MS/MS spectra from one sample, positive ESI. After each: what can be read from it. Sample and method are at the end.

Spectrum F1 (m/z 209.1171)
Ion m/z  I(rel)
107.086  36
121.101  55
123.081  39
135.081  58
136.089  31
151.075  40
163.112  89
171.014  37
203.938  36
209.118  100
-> Ion formula C12H17O3+; adduct and structure open. May be an in-source fragment. Estimated probability 1.00. RT = 4.7 min.
Annotated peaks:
  209.118 precursor
  163.112 C11H15O+ (CH2O2 lost)
  136.089 C9H12O+•
  135.081 C9H11O+ (C3H6O2 lost)
  123.081 C8H11O+ (C4H6O2 lost)
  121.101 C9H13+ (C3H4O3 lost)
  107.086 C8H11+ (C4H6O3 lost)

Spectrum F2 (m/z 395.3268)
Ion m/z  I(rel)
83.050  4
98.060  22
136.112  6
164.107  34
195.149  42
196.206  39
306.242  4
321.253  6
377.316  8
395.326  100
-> Ion formula C23H43N2O3+; adduct and structure open. Estimated probability 0.98. RT = 4.7 min.
Annotated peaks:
  395.326 precursor
  377.316 C23H41N2O2+ (H2O lost)
  196.206 C13H26N+ (C10H17NO3 lost)
  195.149 C11H19N2O+
  164.107 C10H14NO+
  136.112 C9H14N+
  98.060 C5H8NO+
  83.050 C5H7O+
Possible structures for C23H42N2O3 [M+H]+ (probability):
  CN1C(=O)C2(CC(C)(C)N(O)C(C)(C)C2)OC12CCCCCCCCCCC2 (in silico): 0.12
  none of these: 0.88

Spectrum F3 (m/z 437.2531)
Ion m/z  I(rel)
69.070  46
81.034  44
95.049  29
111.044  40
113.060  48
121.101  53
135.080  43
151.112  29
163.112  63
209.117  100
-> Ion formula C24H37O7+; adduct and structure open. Estimated probability 0.91. RT = 4.9 min.
Annotated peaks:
  209.117 C12H17O3+
  163.112 C11H15O+
  151.112 C10H15O+
  135.080 C9H11O+
  121.101 C9H13+
  113.060 C6H9O2+
  111.044 C6H7O2+
  95.049 C6H7O+
  81.034 C5H5O+
  69.070 C5H9+

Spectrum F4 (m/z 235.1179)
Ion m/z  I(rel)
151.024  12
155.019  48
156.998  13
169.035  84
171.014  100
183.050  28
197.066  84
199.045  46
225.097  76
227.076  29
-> Not annotated. RT = 4.9 min

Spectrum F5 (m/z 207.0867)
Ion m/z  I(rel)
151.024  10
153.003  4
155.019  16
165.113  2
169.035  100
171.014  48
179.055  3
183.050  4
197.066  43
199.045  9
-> Unassigned. RT = 4.9 min

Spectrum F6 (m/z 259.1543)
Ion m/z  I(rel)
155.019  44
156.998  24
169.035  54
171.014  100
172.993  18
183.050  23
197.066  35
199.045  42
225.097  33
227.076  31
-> Unassigned. RT = 4.9 min

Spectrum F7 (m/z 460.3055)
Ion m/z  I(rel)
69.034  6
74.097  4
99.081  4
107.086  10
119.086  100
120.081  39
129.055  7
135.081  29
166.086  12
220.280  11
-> Best ion formula, uncertain: C27H42NO5+. Likely class: Carboxylic acids and derivatives. Estimated probability 0.78. RT = 5.0 min.
Annotated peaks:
  166.086 C9H12NO2+
  135.081 C9H11O+
  129.055 C6H9O3+
  120.081 C8H10N+
  119.086 C9H11+
  107.086 C8H11+
  74.097 C4H12N+
  69.034 C4H5O+

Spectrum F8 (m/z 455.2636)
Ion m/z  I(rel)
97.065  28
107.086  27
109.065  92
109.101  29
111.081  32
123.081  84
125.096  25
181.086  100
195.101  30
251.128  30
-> Ion formula C24H39O8+; adduct and structure open. Estimated probability 0.98. RT = 4.7 min.
Annotated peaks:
  251.128 C14H19O4+
  195.101 C11H15O3+
  181.086 C10H13O3+
  125.096 C8H13O+
  123.081 C8H11O+
  111.081 C7H11O+
  109.101 C8H13+
  109.065 C7H9O+
  107.086 C8H11+
  97.065 C6H9O+

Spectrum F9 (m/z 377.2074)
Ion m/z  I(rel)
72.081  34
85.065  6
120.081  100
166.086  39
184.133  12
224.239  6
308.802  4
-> C20H29N2O5+; most likely C20H28N2O5 as [M+H]+. No structure assigned. Estimated probability 1.00. RT = 4.8 min.
Annotated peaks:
  184.133 C10H18NO2+ (C10H11NO3 lost)
  166.086 C9H12NO2+
  120.081 C8H10N+
  85.065 C5H9O+
  72.081 C4H10N+

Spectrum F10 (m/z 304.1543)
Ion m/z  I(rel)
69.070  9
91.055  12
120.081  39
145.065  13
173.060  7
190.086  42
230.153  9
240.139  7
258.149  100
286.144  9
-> C17H22NO4+; most likely C17H21NO4 as [M+H]+. No structure assigned. Estimated probability 0.87. RT = 4.8 min.
Annotated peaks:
  286.144 C17H20NO3+ (H2O lost)
  258.149 C16H20NO2+ (CH2O2 lost)
  240.139 C16H18NO+ (CH2O2 + H2O lost)
  190.086 C11H12NO2+ (C6H10O2 lost)
  173.060 C11H9O2+ (C6H13NO2 lost)
  145.065 C10H9O+ (C7H13NO3 lost)
  120.081 C8H10N+ (C9H12O4 lost)
  91.055 C7H7+
  69.070 C5H9+
Possible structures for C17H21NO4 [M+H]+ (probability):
  2-(3-benzyl-2,5-dioxopyrrolidin-1-yl)hexanoic acid, CCCCC(C(=O)O)N1C(=O)CC(Cc2ccccc2)C1=O: 0.18
  CCCCC(C(=O)O)N1C(=O)C2C3C=CC(C4CC34)C2C1=O: 0.07
  CCC(C)C(C(=O)O)N1C(=O)CC(Cc2ccccc2)C1=O (in silico): 0.05
  none of these: 0.70

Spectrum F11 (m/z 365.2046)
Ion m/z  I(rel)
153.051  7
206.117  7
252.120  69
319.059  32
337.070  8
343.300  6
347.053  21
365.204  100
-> C17H30N2NaO5+; most likely C17H30N2O5 as [M+Na]+. No structure assigned. Likely class: Carboxylic acids and derivatives. Estimated probability 0.98. RT = 4.7 min.
Annotated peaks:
  365.204 precursor
  252.120 C11H19NNaO4+ (C6H11NO lost)
  206.117 C12H16NO2+ (C5H14NNaO3 lost)
  153.051 C3H9N2O5+

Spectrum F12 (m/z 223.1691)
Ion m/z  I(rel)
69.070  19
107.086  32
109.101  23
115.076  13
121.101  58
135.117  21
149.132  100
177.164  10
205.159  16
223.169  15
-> Ion formula C14H23O2+; adduct and structure open. Estimated probability 1.00. RT = 4.9 min.
Annotated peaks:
  223.169 precursor
  205.159 C14H21O+ (H2O lost)
  177.164 C13H21+ (CH2O2 lost)
  149.132 C11H17+ (C3H6O2 lost)
  135.117 C10H15+ (C4H8O2 lost)
  121.101 C9H13+ (C5H10O2 lost)
  115.076 C6H11O2+ (C8H12 lost)
  109.101 C8H13+ (C6H10O2 lost)
  107.086 C8H11+ (C6H12O2 lost)
  69.070 C5H9+ (C9H14O2 lost)

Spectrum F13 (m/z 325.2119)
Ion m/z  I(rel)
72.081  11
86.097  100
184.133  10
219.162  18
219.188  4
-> Ion formula C17H29N2O4+; adduct and structure open. Another ion of the same compound would help confirm this. Estimated probability 0.91. RT = 4.7 min.
Annotated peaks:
  219.162 C14H21NO+•
  184.133 C10H18NO2+ (C7H11NO2 lost)
  86.097 C5H12N+
  72.081 C4H10N+

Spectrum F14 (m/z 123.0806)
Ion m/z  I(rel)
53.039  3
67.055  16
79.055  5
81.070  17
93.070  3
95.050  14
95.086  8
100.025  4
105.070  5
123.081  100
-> C8H11O+; most likely C8H10O as [M+H]+. No structure assigned. Estimated probability 0.90. RT = 4.7 min.
Annotated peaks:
  123.081 precursor
  105.070 C8H9+ (H2O lost)
  95.086 C7H11+ (CO lost)
  95.050 C6H7O+ (C2H4 lost)
  93.070 C7H9+ (CH2O lost)
  81.070 C6H9+ (C2H2O lost)
  79.055 C6H7+ (C2H4O lost)
  67.055 C5H7+ (C3H4O lost)
  53.039 C4H5+ (C4H6O lost)
Possible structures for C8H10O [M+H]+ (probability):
  4-Ethylphenol, CCc1ccc(O)cc1: 0.14
  2-Ethylphenol, CCc1ccccc1O: 0.05
  3-Ethylphenol, CCc1cccc(O)c1: 0.05
  none of these: 0.76

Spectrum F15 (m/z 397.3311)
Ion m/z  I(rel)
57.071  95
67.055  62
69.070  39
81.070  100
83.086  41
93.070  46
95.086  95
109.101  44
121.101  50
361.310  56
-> Ion formula C24H45O4+; adduct and structure open. Estimated probability 0.97. RT = 5.1 min.
Annotated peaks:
  361.310 C24H41O2+ (2 H2O lost)
  121.101 C9H13+
  109.101 C8H13+
  95.086 C7H11+
  93.070 C7H9+
  83.086 C6H11+
  81.070 C6H9+
  69.070 C5H9+
  67.055 C5H7+
  57.071 C4H9+

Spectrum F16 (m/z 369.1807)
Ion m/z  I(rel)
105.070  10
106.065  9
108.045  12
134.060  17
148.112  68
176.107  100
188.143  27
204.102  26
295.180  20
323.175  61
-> C21H25N2O4+; most likely C21H24N2O4 as [M+H]+. No structure assigned. Likely class: Carboxylic acids and derivatives. Estimated probability 0.80. RT = 4.9 min.
Annotated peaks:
  323.175 C20H23N2O2+ (CH2O2 lost)
  295.180 C19H23N2O+ (C2H2O3 lost)
  204.102 C12H14NO2+ (C9H11NO2 lost)
  188.143 C13H18N+ (C8H7NO4 lost)
  176.107 C11H14NO+ (C10H11NO3 lost)
  148.112 C10H14N+
  134.060 C8H8NO+
  108.045 C6H6NO+
  106.065 C7H8N+
  105.070 C8H9+

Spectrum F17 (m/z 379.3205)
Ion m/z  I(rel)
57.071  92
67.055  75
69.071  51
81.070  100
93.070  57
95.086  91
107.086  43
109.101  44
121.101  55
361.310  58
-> Ion formula C24H43O3+; adduct and structure open. Estimated probability 0.98. RT = 5.1 min.
Annotated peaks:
  361.310 C24H41O2+ (H2O lost)
  121.101 C9H13+
  109.101 C8H13+
  107.086 C8H11+
  95.086 C7H11+
  93.070 C7H9+
  81.070 C6H9+
  69.071 C5H9+
  67.055 C5H7+
  57.071 C4H9+

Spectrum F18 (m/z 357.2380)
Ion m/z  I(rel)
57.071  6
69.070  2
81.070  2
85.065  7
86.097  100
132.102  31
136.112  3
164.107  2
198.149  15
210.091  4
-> C18H33N2O5+; most likely C18H32N2O5 as [M+H]+. No structure assigned. Estimated probability 0.98. RT = 5.0 min.
Annotated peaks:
  198.149 C11H20NO2+ (C7H13NO3 lost)
  132.102 C6H14NO2+
  86.097 C5H12N+
  85.065 C5H9O+
  57.071 C4H9+

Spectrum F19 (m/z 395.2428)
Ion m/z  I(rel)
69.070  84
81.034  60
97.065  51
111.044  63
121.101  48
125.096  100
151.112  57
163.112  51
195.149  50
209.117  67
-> Ion formula C22H35O6+; adduct and structure open. Estimated probability 0.99. RT = 4.7 min.
Annotated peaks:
  209.117 C12H17O3+ (C10H18O3 lost)
  163.112 C11H15O+
  151.112 C10H15O+
  125.096 C8H13O+
  121.101 C9H13+
  111.044 C6H7O2+
  97.065 C6H9O+
  81.034 C5H5O+
  69.070 C5H9+

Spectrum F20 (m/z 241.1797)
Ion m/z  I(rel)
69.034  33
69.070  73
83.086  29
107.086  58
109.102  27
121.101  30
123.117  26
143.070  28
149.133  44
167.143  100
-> Ion formula C14H25O3+; adduct and structure open. Estimated probability 0.99. RT = 4.9 min.
Annotated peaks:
  167.143 C11H19O+ (C3H6O2 lost)
  149.133 C11H17+ (C3H8O3 lost)
  143.070 C7H11O3+ (C7H14 lost)
  123.117 C9H15+ (C5H10O3 lost)
  121.101 C9H13+ (C5H12O3 lost)
  109.102 C8H13+ (C6H12O3 lost)
  107.086 C8H11+ (C6H14O3 lost)
  83.086 C6H11+ (C8H14O3 lost)
  69.070 C5H9+ (C9H16O3 lost)
  69.034 C4H5O+ (C10H20O2 lost)

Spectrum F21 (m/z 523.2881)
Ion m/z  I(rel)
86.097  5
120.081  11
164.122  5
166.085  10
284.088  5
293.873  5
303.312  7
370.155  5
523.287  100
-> No confident match or formula. RT = 4.8 min

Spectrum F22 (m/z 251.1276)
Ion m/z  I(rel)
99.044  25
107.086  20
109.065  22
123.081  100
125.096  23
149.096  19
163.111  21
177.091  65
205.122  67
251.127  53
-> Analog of 1,2-Dihydro-alpha-santonin (CC1=C2C3OC(=O)C(C)C3CCC2(C)CCC1=O); mass difference +1.9793, +O -CH2. Formula C14H18O4, [M+H]+. The formula is firmer than the structure. RT = 4.7 min.
Annotated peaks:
  251.127 precursor
  205.122 C13H17O2+ (CH2O2 lost)
  177.091 C11H13O2+ (C3H6O2 lost)
  163.111 C11H15O+ (C3H4O3 lost)
  149.096 C10H13O+ (C4H6O3 lost)
  123.081 C8H11O+ (C6H8O3 lost)
  109.065 C7H9O+ (C7H10O3 lost)
  107.086 C8H11+ (C6H8O4 lost)
  99.044 C5H7O2+ (C9H12O2 lost)

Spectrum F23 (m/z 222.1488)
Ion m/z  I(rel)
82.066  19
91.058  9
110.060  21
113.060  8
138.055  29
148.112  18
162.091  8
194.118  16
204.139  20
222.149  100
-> Ion formula C13H20NO2+; adduct and structure open. Estimated probability 0.97. RT = 5.1 min.
Annotated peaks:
  222.149 precursor
  204.139 C13H18NO+ (H2O lost)
  194.118 C11H16NO2+ (C2H4 lost)
  162.091 C10H12NO+ (C3H8O lost)
  148.112 C10H14N+ (C3H6O2 lost)
  138.055 C7H8NO2+ (C6H12 lost)
  113.060 C6H9O2+ (C7H11N lost)
  110.060 C6H8NO+ (C7H12O lost)
  82.066 C5H8N+ (C8H12O2 lost)

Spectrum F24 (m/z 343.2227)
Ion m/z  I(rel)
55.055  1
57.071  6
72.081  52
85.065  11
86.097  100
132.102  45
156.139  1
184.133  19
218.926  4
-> C17H31N2O5+; most likely C17H30N2O5 as [M+H]+. No structure assigned. Likely class: Carboxylic acids and derivatives. Estimated probability 0.96. RT = 4.7 min.
Annotated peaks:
  184.133 C10H18NO2+ (C7H13NO3 lost)
  132.102 C6H14NO2+
  86.097 C5H12N+
  85.065 C5H9O+
  72.081 C4H10N+
  57.071 C4H9+

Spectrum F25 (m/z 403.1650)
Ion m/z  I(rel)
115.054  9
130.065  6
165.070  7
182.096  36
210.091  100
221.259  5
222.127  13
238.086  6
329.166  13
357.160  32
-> C24H23N2O4+; most likely C24H22N2O4 as [M+H]+. No structure assigned. Estimated probability 0.86. RT = 4.9 min.
Annotated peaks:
  357.160 C23H21N2O2+ (CH2O2 lost)
  329.166 C22H21N2O+ (C2H2O3 lost)
  238.086 C15H12NO2+ (C9H11NO2 lost)
  222.127 C16H16N+ (C8H7NO4 lost)
  210.091 C14H12NO+ (C10H11NO3 lost)
  182.096 C13H12N+
  165.070 C13H9+
  130.065 C9H8N+
  115.054 C9H7+

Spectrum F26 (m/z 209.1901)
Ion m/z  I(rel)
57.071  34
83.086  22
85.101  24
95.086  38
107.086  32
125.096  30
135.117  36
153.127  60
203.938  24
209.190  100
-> Ion formula C14H25O+; adduct and structure open. Estimated probability 1.00. RT = 4.8 min.
Annotated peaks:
  209.190 precursor
  153.127 C10H17O+ (C4H8 lost)
  135.117 C10H15+ (C4H10O lost)
  125.096 C8H13O+ (C6H12 lost)
  107.086 C8H11+ (C6H14O lost)
  95.086 C7H11+ (C7H14O lost)
  85.101 C6H13+ (C8H12O lost)
  83.086 C6H11+ (C8H14O lost)
  57.071 C4H9+ (C10H16O lost)

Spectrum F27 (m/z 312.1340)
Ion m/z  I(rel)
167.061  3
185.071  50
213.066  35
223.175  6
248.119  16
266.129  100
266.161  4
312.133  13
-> C17H18N3O3+; most likely C17H17N3O3 as [M+H]+. No structure assigned. Estimated probability 1.00. RT = 5.0 min.
Annotated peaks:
  312.133 precursor
  266.129 C16H16N3O+ (CH2O2 lost)
  248.119 C16H14N3+ (CH2O2 + H2O lost)
  213.066 C12H9N2O2+ (C5H9NO lost)
  185.071 C11H9N2O+ (C6H9NO2 lost)
Possible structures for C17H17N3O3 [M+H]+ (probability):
  CC(C)C(NC(=O)c1cc2c(cn1)[nH]c1ccccc12)C(=O)O: 0.31
  CC(C)C(NC(=O)c1nccc2c1[nH]c1ccccc12)C(=O)O (in silico): 0.09
  none of these: 0.60

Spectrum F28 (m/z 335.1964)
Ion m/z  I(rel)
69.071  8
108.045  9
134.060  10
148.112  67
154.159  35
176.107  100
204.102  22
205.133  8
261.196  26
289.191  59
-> C18H27N2O4+; most likely C18H26N2O4 as [M+H]+. No structure assigned. Estimated probability 0.86. RT = 4.9 min.
Annotated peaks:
  289.191 C17H25N2O2+ (CH2O2 lost)
  261.196 C16H25N2O+ (C2H2O3 lost)
  205.133 C12H17N2O+ (C6H10O3 lost)
  204.102 C12H14NO2+ (C6H13NO2 lost)
  176.107 C11H14NO+ (C7H13NO3 lost)
  154.159 C10H20N+ (C8H7NO4 lost)
  148.112 C10H14N+ (C8H13NO4 lost)
  134.060 C8H8NO+
  108.045 C6H6NO+
  69.071 C5H9+

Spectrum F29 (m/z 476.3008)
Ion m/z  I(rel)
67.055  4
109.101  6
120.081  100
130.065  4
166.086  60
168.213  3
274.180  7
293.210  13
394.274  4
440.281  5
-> C27H42NO6+; most likely C27H41NO6 as [M+H]+. No structure assigned. Estimated probability 0.94. RT = 4.8 min.
Annotated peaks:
  440.281 C27H38NO4+ (2 H2O lost)
  394.274 C26H36NO2+ (CH6O4 lost)
  274.180 C17H24NO2+
  166.086 C9H12NO2+
  130.065 C9H8N+
  120.081 C8H10N+
  109.101 C8H13+

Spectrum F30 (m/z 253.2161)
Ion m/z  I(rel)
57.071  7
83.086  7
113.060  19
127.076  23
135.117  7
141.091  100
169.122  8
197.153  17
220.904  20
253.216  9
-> Ion formula C16H29O2+; adduct and structure open. Estimated probability 0.99. RT = 5.0 min.
Annotated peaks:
  253.216 precursor
  197.153 C12H21O2+ (C4H8 lost)
  169.122 C10H17O2+ (C6H12 lost)
  141.091 C8H13O2+ (C8H16 lost)
  135.117 C10H15+ (C6H14O2 lost)
  127.076 C7H11O2+ (C9H18 lost)
  113.060 C6H9O2+ (C10H20 lost)
  83.086 C6H11+ (C10H18O2 lost)
  57.071 C4H9+ (C12H20O2 lost)

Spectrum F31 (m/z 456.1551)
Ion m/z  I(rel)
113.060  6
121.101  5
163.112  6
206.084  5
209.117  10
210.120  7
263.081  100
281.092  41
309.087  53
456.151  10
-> C26H22N3O5+; most likely C26H21N3O5 as [M+H]+. No structure assigned. Estimated probability 0.93. RT = 4.9 min.
Annotated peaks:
  456.151 precursor
  309.087 C17H13N2O4+ (C9H9NO lost)
  281.092 C16H13N2O3+ (C10H9NO2 lost)
  263.081 C16H11N2O2+ (C10H11NO3 lost)
  121.101 C9H13+
  113.060 C6H9O2+
Possible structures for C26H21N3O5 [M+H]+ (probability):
  O=C(NC(Cc1ccccc1)C(=O)O)c1cc2c([nH]c3ccccc32)c(-c2ccc(CO)o2)n1 (in silico): 0.20
  none of these: 0.80

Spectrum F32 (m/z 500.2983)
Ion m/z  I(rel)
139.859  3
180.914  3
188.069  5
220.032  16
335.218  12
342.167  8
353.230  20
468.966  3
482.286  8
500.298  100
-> Unassigned. RT = 4.8 min

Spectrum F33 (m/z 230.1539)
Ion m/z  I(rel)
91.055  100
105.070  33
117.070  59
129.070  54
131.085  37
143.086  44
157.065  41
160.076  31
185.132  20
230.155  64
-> Ion formula C15H20NO+; adduct and structure open. Estimated probability 0.99. RT = 5.0 min.
Annotated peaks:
  230.155 precursor
  185.132 C14H17+ (CH3NO lost)
  160.076 C10H10NO+ (C5H10 lost)
  157.065 C11H9O+ (C4H11N lost)
  143.086 C11H11+ (C4H9NO lost)
  131.085 C10H11+ (C5H9NO lost)
  129.070 C10H9+ (C5H11NO lost)
  117.070 C9H9+ (C6H11NO lost)
  105.070 C8H9+ (C7H11NO lost)
  91.055 C7H7+ (C8H13NO lost)

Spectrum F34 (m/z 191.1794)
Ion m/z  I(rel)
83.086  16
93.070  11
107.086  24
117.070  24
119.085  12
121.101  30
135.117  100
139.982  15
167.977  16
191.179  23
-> Ion formula C14H23+; adduct and structure open. Estimated probability 1.00. RT = 5.0 min.
Annotated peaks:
  191.179 precursor
  135.117 C10H15+ (C4H8 lost)
  121.101 C9H13+ (C5H10 lost)
  119.085 C9H11+ (C5H12 lost)
  107.086 C8H11+ (C6H12 lost)
  93.070 C7H9+ (C7H14 lost)
  83.086 C6H11+ (C8H12 lost)

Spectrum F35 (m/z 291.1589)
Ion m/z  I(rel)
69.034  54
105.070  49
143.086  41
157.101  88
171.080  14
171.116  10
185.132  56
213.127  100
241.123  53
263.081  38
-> Ion formula C17H23O4+; adduct and structure open. Estimated probability 1.00. RT = 4.9 min.
Annotated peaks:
  241.123 C16H17O2+ (CH6O2 lost)
  213.127 C15H17O+ (C2H6O3 lost)
  185.132 C14H17+ (C3H6O4 lost)
  171.116 C13H15+ (C4H8O4 lost)
  171.080 C12H11O+ (C5H12O3 lost)
  157.101 C12H13+ (C5H10O4 lost)
  143.086 C11H11+ (C6H12O4 lost)
  105.070 C8H9+ (C9H14O4 lost)
  69.034 C4H5O+

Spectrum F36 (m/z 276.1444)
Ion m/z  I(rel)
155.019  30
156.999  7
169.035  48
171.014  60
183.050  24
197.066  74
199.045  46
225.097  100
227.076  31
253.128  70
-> Not annotated. RT = 4.9 min

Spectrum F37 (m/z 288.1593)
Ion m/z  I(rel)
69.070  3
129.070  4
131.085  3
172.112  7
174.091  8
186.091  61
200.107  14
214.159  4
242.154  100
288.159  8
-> C17H22NO3+; most likely C17H21NO3 as [M+H]+. No structure assigned. Likely class: Carboxylic acids and derivatives. Estimated probability 0.96. RT = 4.7 min.
Annotated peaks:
  288.159 precursor
  242.154 C16H20NO+ (CH2O2 lost)
  214.159 C15H20N+ (C2H2O3 lost)
  200.107 C13H14NO+ (C4H8O2 lost)
  186.091 C12H12NO+ (C5H10O2 lost)
  174.091 C11H12NO+ (C6H10O2 lost)
  172.112 C12H14N+ (C5H8O3 lost)

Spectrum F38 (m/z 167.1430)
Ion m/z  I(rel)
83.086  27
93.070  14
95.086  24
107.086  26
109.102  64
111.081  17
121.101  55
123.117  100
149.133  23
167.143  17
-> Ion formula C11H19O+; adduct and structure open. Estimated probability 1.00. RT = 4.9 min.
Annotated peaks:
  167.143 precursor
  149.133 C11H17+ (H2O lost)
  123.117 C9H15+ (C2H4O lost)
  121.101 C9H13+ (C2H6O lost)
  111.081 C7H11O+ (C4H8 lost)
  109.102 C8H13+ (C3H6O lost)
  107.086 C8H11+ (C3H8O lost)
  95.086 C7H11+ (C4H8O lost)
  93.070 C7H9+ (C4H10O lost)
  83.086 C6H11+ (C5H8O lost)

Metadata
Listed for the study as a whole: Botrytis cinerea, Bacillus subtilis
MS platform: Q Exactive HF
Preparation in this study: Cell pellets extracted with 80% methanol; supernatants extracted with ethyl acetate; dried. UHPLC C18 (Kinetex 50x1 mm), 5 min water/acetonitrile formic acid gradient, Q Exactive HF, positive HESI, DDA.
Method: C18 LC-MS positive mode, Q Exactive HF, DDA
Data set: Botrytis-Bacillus - Interaction
Keywords: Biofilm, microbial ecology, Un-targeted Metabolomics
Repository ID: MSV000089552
